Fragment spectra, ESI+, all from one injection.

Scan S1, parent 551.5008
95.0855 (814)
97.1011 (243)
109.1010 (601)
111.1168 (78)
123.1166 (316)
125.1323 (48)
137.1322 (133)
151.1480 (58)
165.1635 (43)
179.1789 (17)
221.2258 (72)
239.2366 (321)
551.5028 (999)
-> Composition C35H67O4+; not identified further. Likely class: Glycerolipids. RT 3293 s.
Peak assignments: 551.5028 = C35H67O4+ (precursor); 239.2366 = C16H31O+; 221.2258 = C16H29+; 165.1635 = C12H21+; 151.1480 = C11H19+; 137.1322 = C10H17+; 125.1323 = C9H17+; 123.1166 = C9H15+; 111.1168 = C8H15+; 109.1010 = C8H13+; 97.1011 = C7H13+; 95.0855 = C7H11+

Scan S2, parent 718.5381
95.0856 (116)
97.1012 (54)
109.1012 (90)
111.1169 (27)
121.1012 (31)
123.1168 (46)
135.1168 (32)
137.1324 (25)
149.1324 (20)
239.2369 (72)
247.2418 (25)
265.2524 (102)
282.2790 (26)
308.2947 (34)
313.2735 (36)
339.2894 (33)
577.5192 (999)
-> [M+H]+ of PE 34:1, C39H76NO8P (rule-based lipid annotation). RT 3307 s.
Peak assignments: 577.5192 = C37H69O4+; 265.2524 = C18H33O+; 239.2369 = C16H31O+; 123.1168 = C9H15+; 109.1012 = C8H13+; 97.1012 = C7H13+; 95.0856 = C7H11+

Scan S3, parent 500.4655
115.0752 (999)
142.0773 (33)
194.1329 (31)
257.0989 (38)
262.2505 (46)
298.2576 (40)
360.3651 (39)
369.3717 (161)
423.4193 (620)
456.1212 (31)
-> Composition C30H62NO4+; not identified further. RT 3616 s.
Peak assignments: 423.4193 = C28H55O2+ loss of C2H7NO2; 369.3717 = C24H49O2+; 115.0752 = C6H11O2+

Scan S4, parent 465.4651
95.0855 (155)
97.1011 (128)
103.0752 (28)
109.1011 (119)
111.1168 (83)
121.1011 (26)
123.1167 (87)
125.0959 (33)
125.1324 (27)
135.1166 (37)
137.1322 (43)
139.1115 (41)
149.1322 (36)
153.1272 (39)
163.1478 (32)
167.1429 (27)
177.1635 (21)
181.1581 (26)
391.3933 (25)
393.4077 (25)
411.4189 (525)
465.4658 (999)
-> Precursor ion composition C31H61O2+; no structure assigned. RT 3743 s.
Peak assignments: 465.4658 = C31H61O2+ (precursor); 411.4189 = C27H55O2+ loss of C4H6; 393.4077 = C27H53O+ loss of C4H8O; 391.3933 = C27H51O+ loss of C4H10O; 181.1581 = C12H21O+; 177.1635 = C13H21+; 167.1429 = C11H19O+; 163.1478 = C12H19+; 153.1272 = C10H17O+; 149.1322 = C11H17+; 139.1115 = C9H15O+; 137.1322 = C10H17+; 135.1166 = C10H15+; 125.1324 = C9H17+; 125.0959 = C8H13O+; 123.1167 = C9H15+; 121.1011 = C9H13+; 111.1168 = C8H15+; 109.1011 = C8H13+; 103.0752 = C5H11O2+; 97.1011 = C7H13+; 95.0855 = C7H11+

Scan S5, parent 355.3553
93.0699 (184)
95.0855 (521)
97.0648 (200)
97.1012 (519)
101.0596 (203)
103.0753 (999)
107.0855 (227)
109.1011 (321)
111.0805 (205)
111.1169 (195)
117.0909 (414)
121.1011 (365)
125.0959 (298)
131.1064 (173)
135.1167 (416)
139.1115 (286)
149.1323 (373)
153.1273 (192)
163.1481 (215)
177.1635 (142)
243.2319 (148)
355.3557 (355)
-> Composition C23H47O2+; not identified further. Likely class: Fatty Acyls. RT 3355 s.
Peak assignments: 355.3557 = C23H47O2+ (precursor); 243.2319 = C15H31O2+; 177.1635 = C13H21+; 163.1481 = C12H19+; 153.1273 = C10H17O+; 149.1323 = C11H17+; 139.1115 = C9H15O+; 135.1167 = C10H15+; 131.1064 = C7H15O2+; 125.0959 = C8H13O+; 121.1011 = C9H13+; 117.0909 = C6H13O2+; 111.1169 = C8H15+; 111.0805 = C7H11O+; 109.1011 = C8H13+; 107.0855 = C8H11+; 103.0753 = C5H11O2+; 101.0596 = C5H9O2+; 97.1012 = C7H13+; 97.0648 = C6H9O+; 95.0855 = C7H11+; 93.0699 = C7H9+

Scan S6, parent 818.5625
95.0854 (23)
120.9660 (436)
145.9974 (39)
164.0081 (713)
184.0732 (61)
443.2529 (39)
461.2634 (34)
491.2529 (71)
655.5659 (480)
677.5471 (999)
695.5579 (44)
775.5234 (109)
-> Composition C45H82NNaO8P+; not identified further. Likely class: Glycerophospholipids. RT 3476 s.
Peak assignments: 775.5234 = C43H77NaO8P+ loss of C2H5N; 677.5471 = C43H74NaO4+; 491.2529 = C25H41NaO6P+; 164.0081 = C2H8NNaO4P+

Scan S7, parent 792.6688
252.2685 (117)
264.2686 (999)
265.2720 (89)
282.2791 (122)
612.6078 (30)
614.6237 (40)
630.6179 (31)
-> Ion C48H90NO7+, likely [M+H-H2O]+ of C48H91NO8; structure open. Likely class: Sphingolipids. RT 3644 s.
Peak assignments: 614.6237 = C42H80NO+; 282.2791 = C18H36NO+; 264.2686 = C18H34N+; 252.2685 = C17H34N+

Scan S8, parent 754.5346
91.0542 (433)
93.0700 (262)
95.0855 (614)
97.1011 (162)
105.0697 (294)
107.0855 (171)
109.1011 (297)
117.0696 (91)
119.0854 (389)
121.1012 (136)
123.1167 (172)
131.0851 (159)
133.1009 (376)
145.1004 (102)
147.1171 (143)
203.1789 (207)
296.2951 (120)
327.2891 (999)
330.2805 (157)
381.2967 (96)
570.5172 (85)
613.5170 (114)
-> Ion C42H77NO8P+, likely [M+H]+ of C42H76NO8P; structure open. Likely class: Glycerophospholipids. RT 3270 s.
Peak assignments: 613.5170 = C40H69O4+; 330.2805 = C22H36NO+; 327.2891 = C20H39O3+; 296.2951 = C19H38NO+; 203.1789 = C15H23+; 147.1171 = C11H15+; 145.1004 = C11H13+; 133.1009 = C10H13+; 131.0851 = C10H11+; 123.1167 = C9H15+; 121.1012 = C9H13+; 119.0854 = C9H11+; 117.0696 = C9H9+; 109.1011 = C8H13+; 107.0855 = C8H11+; 105.0697 = C8H9+; 97.1011 = C7H13+; 95.0855 = C7H11+; 93.0700 = C7H9+; 91.0542 = C7H7+

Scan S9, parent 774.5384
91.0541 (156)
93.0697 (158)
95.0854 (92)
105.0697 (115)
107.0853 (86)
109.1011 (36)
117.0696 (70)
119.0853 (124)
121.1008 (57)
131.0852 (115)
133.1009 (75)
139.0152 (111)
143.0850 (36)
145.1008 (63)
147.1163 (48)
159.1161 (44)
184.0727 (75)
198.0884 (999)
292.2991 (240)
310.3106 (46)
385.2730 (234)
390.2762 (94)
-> Composition C45H77NO7P+; not identified further. Likely class: Glycerophospholipids. RT 3245 s.
Peak assignments: 390.2762 = C20H41NO4P+; 385.2730 = C25H37O3+; 310.3106 = C20H40NO+; 292.2991 = C20H38N+; 198.0884 = C6H17NO4P+; 184.0727 = C5H15NO4P+; 159.1161 = C12H15+; 147.1163 = C11H15+; 145.1008 = C11H13+; 139.0152 = C3H8O4P+; 133.1009 = C10H13+; 131.0852 = C10H11+; 121.1008 = C9H13+; 119.0853 = C9H11+; 117.0696 = C9H9+; 107.0853 = C8H11+; 105.0697 = C8H9+; 95.0854 = C7H11+; 93.0697 = C7H9+; 91.0541 = C7H7+

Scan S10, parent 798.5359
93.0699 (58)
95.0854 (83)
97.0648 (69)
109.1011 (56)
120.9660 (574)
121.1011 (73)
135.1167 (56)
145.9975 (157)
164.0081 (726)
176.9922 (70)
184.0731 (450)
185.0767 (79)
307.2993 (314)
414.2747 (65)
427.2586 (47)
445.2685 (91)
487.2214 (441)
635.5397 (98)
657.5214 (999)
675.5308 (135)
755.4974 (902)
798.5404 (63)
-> Composition C45H78NNaO7P+; not identified further. Likely class: Glycerophospholipids. RT 3429 s.
Peak assignments: 798.5404 = C45H78NNaO7P+ (precursor); 755.4974 = C43H73NaO7P+ loss of C2H5N; 487.2214 = C25H37NaO6P+; 445.2685 = C21H43NaO6P+; 307.2993 = C21H39O+; 176.9922 = C3H7NaO5P+; 164.0081 = C2H8NNaO4P+; 145.9975 = C2H6NNaO3P+; 135.1167 = C10H15+; 121.1011 = C9H13+; 109.1011 = C8H13+; 97.0648 = C6H9O+; 95.0854 = C7H11+; 93.0699 = C7H9+

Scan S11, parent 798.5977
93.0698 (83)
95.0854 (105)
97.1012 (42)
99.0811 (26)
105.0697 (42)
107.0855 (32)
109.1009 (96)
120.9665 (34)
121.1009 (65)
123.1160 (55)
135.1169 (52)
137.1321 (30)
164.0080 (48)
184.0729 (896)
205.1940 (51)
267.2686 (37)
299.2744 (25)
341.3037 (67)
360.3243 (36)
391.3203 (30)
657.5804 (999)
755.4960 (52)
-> Composition C45H85NO8P+; not identified further. Likely class: Glycerophospholipids. RT 3584 s.
Peak assignments: 657.5804 = C43H77O4+; 341.3037 = C21H41O3+; 205.1940 = C15H25+; 184.0729 = C5H15NO4P+; 135.1169 = C10H15+; 123.1160 = C9H15+; 121.1009 = C9H13+; 109.1009 = C8H13+; 105.0697 = C8H9+; 97.1012 = C7H13+; 95.0854 = C7H11+; 93.0698 = C7H9+

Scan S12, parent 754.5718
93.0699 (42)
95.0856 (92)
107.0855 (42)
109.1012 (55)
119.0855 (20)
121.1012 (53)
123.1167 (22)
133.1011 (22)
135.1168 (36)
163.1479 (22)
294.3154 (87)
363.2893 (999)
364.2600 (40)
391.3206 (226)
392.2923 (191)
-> Composition C43H81NO7P+; not identified further. Likely class: Glycerophospholipids. RT 3522 s.
Peak assignments: 392.2923 = C20H43NO4P+; 391.3206 = C25H43O3+; 364.2600 = C18H39NO4P+; 363.2893 = C23H39O3+; 294.3154 = C20H40N+; 121.1012 = C9H13+; 109.1012 = C8H13+; 107.0855 = C8H11+; 95.0856 = C7H11+; 93.0699 = C7H9+

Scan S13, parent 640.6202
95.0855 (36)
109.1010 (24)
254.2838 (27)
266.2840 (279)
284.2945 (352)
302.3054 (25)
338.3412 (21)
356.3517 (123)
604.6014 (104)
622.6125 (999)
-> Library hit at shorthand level: Cer 40:0;O3 | C40H81NO4 | [M+H]+. Sum composition; the individual chains are not resolved. Class: ceramide. RT 3663 s.
Peak assignments: 622.6125 = C40H80NO3+ loss of H2O; 604.6014 = C40H78NO2+ loss of 2 H2O; 356.3517 = C22H46NO2+; 338.3412 = C22H44NO+; 302.3054 = C18H40NO2+; 284.2945 = C18H38NO+; 266.2840 = C18H36N+; 254.2838 = C17H36N+; 109.1010 = C8H13+; 95.0855 = C7H11+

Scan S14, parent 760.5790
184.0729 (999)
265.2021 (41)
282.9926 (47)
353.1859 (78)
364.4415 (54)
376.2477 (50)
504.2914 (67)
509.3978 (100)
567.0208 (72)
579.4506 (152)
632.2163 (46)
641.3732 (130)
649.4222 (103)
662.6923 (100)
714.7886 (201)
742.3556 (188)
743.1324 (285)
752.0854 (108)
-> Lipid: PC 34:1 (C42H82NO8P, [M+H]+). RT 3803 s.
Peak assignments: 509.3978 = C27H58O6P+; 376.2477 = C22H34NO4+; 353.1859 = C19H30O4P+; 184.0729 = C5H15NO4P+

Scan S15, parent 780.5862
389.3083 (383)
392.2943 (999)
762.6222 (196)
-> Composition C45H83NO7P+; not identified further. Likely class: Glycerophospholipids. RT 3572 s.
Peak assignments: 392.2943 = C27H38NO+; 389.3083 = C28H39N+•

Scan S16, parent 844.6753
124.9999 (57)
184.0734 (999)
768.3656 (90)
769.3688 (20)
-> [M+H]+ of PC 40:1, C48H94NO8P (rule-based lipid annotation). RT 3795 s.
Peak assignments: 184.0734 = C5H15NO4P+; 124.9999 = C2H6O4P+

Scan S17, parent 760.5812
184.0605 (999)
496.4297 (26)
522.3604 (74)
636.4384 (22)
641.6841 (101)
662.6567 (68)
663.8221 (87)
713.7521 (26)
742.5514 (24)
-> Composition C42H83NO8P+; not identified further. Likely class: Glycerophospholipids. RT 3602 s.
Peak assignments: 184.0605 = C8H10NO4+

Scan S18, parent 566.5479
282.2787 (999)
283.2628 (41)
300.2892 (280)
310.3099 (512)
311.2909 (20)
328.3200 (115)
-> Ion C36H72NO3+, likely [M+H]+ of C36H71NO3; structure open. Likely class: Fatty Acyls. RT 3688 s.
Possible structures for C36H71NO3 [M+H]+ (probability): N-hexadecanoyl-N-(2-hydroxyethyl)octadecanamide, CCCCCCCCCCCCCCCCCC(=O)N(CCO)C(=O)CCCCCCCCCCCCCCC: 0.06; CCCCCCCCCCCCCCCCCC(=O)NCCOC(=O)CCCCCCCCCCCCCCC (in silico): 0.03; CCCCCCCCCCCCCCCCCC(=O)OCCNC(=O)CCCCCCCCCCCCCCC (in silico): 0.03; none of these: 0.88
Peak assignments: 328.3200 = C20H42NO2+; 310.3099 = C20H40NO+; 300.2892 = C18H38NO2+; 283.2628 = C18H35O2+; 282.2787 = C18H36NO+

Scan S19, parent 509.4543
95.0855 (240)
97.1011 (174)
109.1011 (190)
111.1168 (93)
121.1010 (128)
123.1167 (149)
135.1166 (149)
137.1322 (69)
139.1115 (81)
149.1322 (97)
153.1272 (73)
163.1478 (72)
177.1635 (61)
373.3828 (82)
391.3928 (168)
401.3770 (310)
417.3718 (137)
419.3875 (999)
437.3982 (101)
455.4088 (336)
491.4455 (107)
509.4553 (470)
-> Composition C32H61O4+; not identified further. RT 3719 s.
Peak assignments: 509.4553 = C32H61O4+ (precursor); 491.4455 = C32H59O3+ loss of H2O; 455.4088 = C28H55O4+ loss of C4H6; 437.3982 = C28H53O3+ loss of C4H8O; 419.3875 = C28H51O2+ loss of C4H10O2; 391.3928 = C27H51O+; 373.3828 = C27H49+; 177.1635 = C13H21+; 163.1478 = C12H19+; 153.1272 = C10H17O+; 149.1322 = C11H17+; 139.1115 = C9H15O+; 137.1322 = C10H17+; 135.1166 = C10H15+; 123.1167 = C9H15+; 121.1010 = C9H13+; 111.1168 = C8H15+; 109.1011 = C8H13+; 97.1011 = C7H13+; 95.0855 = C7H11+

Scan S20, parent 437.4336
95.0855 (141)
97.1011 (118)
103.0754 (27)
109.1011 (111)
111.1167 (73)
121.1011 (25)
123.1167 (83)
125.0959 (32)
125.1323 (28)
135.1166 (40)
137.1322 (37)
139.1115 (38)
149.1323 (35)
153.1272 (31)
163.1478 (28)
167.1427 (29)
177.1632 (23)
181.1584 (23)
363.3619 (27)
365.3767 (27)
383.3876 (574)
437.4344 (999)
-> Ion formula probably C29H57O2+. This ion alone may not settle the call. RT 3549 s.
Peak assignments: 437.4344 = C29H57O2+ (precursor); 383.3876 = C25H51O2+ loss of C4H6; 365.3767 = C25H49O+ loss of C4H8O; 363.3619 = C25H47O+ loss of C4H10O; 167.1427 = C11H19O+; 163.1478 = C12H19+; 153.1272 = C10H17O+; 149.1323 = C11H17+; 139.1115 = C9H15O+; 137.1322 = C10H17+; 135.1166 = C10H15+; 125.1323 = C9H17+; 125.0959 = C8H13O+; 123.1167 = C9H15+; 121.1011 = C9H13+; 111.1167 = C8H15+; 109.1011 = C8H13+; 103.0754 = C5H11O2+; 97.1011 = C7H13+; 95.0855 = C7H11+

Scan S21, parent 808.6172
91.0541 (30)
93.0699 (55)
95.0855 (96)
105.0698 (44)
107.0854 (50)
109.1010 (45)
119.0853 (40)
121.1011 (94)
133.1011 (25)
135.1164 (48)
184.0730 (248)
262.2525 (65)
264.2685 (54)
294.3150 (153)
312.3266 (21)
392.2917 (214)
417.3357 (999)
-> Composition C47H87NO7P+; not identified further. Likely class: Glycerophospholipids. RT 3686 s.
Peak assignments: 417.3357 = C27H45O3+; 392.2917 = C20H43NO4P+; 294.3150 = C20H40N+; 264.2685 = C18H34N+; 262.2525 = C18H32N+; 184.0730 = C5H15NO4P+; 135.1164 = C10H15+; 121.1011 = C9H13+; 109.1010 = C8H13+; 107.0854 = C8H11+; 105.0698 = C8H9+; 95.0855 = C7H11+; 93.0699 = C7H9+

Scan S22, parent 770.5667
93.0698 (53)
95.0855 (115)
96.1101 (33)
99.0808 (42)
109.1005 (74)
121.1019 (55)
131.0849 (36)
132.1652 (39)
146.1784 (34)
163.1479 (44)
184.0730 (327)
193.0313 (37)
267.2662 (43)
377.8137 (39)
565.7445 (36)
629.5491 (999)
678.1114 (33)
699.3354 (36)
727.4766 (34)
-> Composition C43H81NO8P+; not identified further. Likely class: Glycerophospholipids. RT 3433 s.
Peak assignments: 629.5491 = C41H73O4+; 184.0730 = C5H15NO4P+; 163.1479 = C12H19+; 121.1019 = C9H13+; 109.1005 = C8H13+; 99.0808 = C6H11O+; 95.0855 = C7H11+; 93.0698 = C7H9+

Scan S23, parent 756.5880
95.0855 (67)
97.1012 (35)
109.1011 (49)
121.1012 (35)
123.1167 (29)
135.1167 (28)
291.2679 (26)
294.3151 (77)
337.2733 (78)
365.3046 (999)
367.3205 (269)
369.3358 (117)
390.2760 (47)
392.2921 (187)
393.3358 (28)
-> Composition C43H83NO7P+; not identified further. Likely class: Glycerophospholipids. RT 3643 s.
Peak assignments: 392.2921 = C20H43NO4P+; 390.2760 = C20H41NO4P+; 369.3358 = C23H45O3+; 367.3205 = C23H43O3+; 365.3046 = C23H41O3+; 337.2733 = C21H37O3+; 294.3151 = C20H40N+; 109.1011 = C8H13+; 95.0855 = C7H11+

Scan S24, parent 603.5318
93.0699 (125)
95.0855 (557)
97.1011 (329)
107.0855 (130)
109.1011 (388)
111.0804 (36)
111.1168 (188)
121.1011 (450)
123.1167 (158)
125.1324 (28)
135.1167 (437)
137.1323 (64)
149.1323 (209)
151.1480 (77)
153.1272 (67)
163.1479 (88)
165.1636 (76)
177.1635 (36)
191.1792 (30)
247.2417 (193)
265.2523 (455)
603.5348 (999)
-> Composition C39H71O4+; not identified further. Likely class: Glycerolipids. RT 3346 s.
Peak assignments: 603.5348 = C39H71O4+ (precursor); 265.2523 = C18H33O+; 247.2417 = C18H31+; 191.1792 = C14H23+; 177.1635 = C13H21+; 165.1636 = C12H21+; 163.1479 = C12H19+; 153.1272 = C10H17O+; 151.1480 = C11H19+; 149.1323 = C11H17+; 137.1323 = C10H17+; 135.1167 = C10H15+; 125.1324 = C9H17+; 123.1167 = C9H15+; 121.1011 = C9H13+; 111.1168 = C8H15+; 111.0804 = C7H11O+; 109.1011 = C8H13+; 107.0855 = C8H11+; 97.1011 = C7H13+; 95.0855 = C7H11+; 93.0699 = C7H9+

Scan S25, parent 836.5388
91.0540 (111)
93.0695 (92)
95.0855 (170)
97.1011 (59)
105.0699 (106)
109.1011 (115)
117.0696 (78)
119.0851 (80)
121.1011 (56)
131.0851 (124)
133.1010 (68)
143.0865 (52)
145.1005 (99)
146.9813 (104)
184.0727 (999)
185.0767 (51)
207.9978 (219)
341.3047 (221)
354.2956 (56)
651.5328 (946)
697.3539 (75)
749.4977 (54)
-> Lipid PS 40:6 (C46H78NO10P, [M+H]+); chains and positions are not fixed. RT 3537 s.
Peak assignments: 341.3047 = C21H41O3+; 184.0727 = C5H15NO4P+; 145.1005 = C11H13+; 133.1010 = C10H13+; 131.0851 = C10H11+; 121.1011 = C9H13+; 119.0851 = C9H11+; 117.0696 = C9H9+; 109.1011 = C8H13+; 105.0699 = C8H9+; 97.1011 = C7H13+; 95.0855 = C7H11+; 93.0695 = C7H9+; 91.0540 = C7H7+

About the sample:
Organism: Mus musculus
Acquired on: LTQ Orbitrap Velos
Sample: treatment: mock (PBS); material: brain cortex; extract: MPLEx chloroform/methanol, lipid phase; time: 1 days; method: LC-MS/MS lipidomics, positive mode, C18 150 mm; strain: C57BL/6J
Title: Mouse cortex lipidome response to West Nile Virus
Tags: omics, lipidomics, WNV
